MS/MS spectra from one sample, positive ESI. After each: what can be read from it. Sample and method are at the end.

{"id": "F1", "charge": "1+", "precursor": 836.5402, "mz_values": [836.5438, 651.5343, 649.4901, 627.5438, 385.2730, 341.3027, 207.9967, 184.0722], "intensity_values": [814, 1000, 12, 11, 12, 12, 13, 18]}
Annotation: PS 40:6, C46H78NO10P, [M+H]+; phosphatidylserine by its class-specific fragments. Sum composition; the individual chains are not resolved. Eluted at 6.0 min.

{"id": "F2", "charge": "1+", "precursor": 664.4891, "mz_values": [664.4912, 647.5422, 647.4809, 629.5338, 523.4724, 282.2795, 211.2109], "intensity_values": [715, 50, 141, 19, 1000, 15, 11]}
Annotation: PE 30:0, C35H70NO8P, [M+H]+; phosphatidylethanolamine by its class-specific fragments. Only the total of carbons and double bonds is known. Eluted at 6.1 min.
Annotated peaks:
  664.4912 C35H71NO8P+ precursor
  523.4724 C33H63O4+

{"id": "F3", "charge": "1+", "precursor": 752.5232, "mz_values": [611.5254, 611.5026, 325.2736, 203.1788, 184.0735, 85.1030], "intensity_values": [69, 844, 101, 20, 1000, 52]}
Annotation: Composition C42H75NO8P+; not identified further. Likely class: Glycerophospholipids. Eluted at 6.2 min.
Annotated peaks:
  325.2736 C20H37O3+
  184.0735 C5H15NO4P+

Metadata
Study organism: Homo sapiens/Rattus norvegicus
Sample: method: QTOF positive mode
Project: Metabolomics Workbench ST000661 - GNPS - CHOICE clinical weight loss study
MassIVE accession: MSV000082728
